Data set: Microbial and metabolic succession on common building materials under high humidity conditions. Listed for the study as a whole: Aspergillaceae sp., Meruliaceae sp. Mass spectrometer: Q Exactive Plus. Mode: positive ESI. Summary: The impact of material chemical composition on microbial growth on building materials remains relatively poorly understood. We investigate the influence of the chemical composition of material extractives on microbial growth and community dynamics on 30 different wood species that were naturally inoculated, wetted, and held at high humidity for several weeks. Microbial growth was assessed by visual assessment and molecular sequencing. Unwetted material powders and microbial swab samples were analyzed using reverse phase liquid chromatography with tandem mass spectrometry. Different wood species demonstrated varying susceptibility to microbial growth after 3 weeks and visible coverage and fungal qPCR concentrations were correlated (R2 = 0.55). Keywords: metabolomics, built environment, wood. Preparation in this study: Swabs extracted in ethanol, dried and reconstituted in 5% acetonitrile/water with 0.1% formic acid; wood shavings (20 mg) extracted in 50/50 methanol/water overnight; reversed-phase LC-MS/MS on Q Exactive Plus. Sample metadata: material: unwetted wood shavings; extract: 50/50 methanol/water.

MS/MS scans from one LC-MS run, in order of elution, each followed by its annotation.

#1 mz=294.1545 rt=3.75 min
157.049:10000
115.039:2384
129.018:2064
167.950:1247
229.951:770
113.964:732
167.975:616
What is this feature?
The ion is C12H24NO7+. Another ion of the same compound would help confirm this.
Peak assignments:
157.049 C7H9O4+
129.018 C5H5O4+
115.039 C5H7O3+

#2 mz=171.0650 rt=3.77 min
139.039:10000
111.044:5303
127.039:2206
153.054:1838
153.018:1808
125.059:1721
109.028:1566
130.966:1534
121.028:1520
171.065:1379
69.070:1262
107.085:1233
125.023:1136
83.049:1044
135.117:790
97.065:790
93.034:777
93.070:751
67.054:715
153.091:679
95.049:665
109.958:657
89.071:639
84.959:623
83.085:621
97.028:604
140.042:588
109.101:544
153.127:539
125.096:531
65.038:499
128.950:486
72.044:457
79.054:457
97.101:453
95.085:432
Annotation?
C8H11O4+; most likely C8H10O4 as [M+H]+. No structure assigned.
Peak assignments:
171.065 precursor
153.054 C8H9O3+
139.039 C7H7O3+
127.039 C6H7O3+
125.059 C7H9O2+
125.023 C6H5O3+
121.028 C7H5O2+
111.044 C6H7O2+
109.028 C6H5O2+
97.065 C6H9O+
97.028 C5H5O2+
95.049 C6H7O+
93.070 C7H9+
93.034 C6H5O+
83.085 C6H11+
83.049 C5H7O+
79.054 C6H7+
69.070 C5H9+
67.054 C5H7+
65.038 C5H5+

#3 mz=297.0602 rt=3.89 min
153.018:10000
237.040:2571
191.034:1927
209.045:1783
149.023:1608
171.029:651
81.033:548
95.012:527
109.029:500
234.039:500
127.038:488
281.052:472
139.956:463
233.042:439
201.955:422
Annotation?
C13H13O8+; most likely C13H12O8 as [M+H]+. No structure assigned.
Peak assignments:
237.040 C11H9O6+
209.045 C10H9O5+
191.034 C10H7O4+
171.029 C7H7O5+
153.018 C7H5O4+
149.023 C8H5O3+
127.038 C6H7O3+
109.029 C6H5O2+
95.012 C5H3O2+
81.033 C5H5O+

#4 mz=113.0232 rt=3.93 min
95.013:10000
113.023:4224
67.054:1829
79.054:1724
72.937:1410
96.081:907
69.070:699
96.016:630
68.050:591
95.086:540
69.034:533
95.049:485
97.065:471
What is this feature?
C5H5O3+; most likely C5H4O3 as [M+H]+. No structure assigned. Likely class: Furans.
Candidates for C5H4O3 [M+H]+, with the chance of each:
2-Furoic acid, O=C(O)c1ccco1 0.36
3-Furoic acid, O=C(O)c1ccoc1 0.03
other 0.61
Peak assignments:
113.023 precursor
95.013 C5H3O2+
69.034 C4H5O+

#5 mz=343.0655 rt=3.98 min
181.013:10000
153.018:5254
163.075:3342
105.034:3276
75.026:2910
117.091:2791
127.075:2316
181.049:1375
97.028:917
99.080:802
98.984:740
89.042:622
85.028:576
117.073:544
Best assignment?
Formula only (level 4): ion C14H15O10+; adduct uncertain.
Peak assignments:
181.049 C9H9O4+
181.013 C8H5O5+
163.075 C10H11O2+
153.018 C7H5O4+
127.075 C7H11O2+
105.034 C7H5O+
99.080 C6H11O+
97.028 C5H5O2+
85.028 C4H5O2+
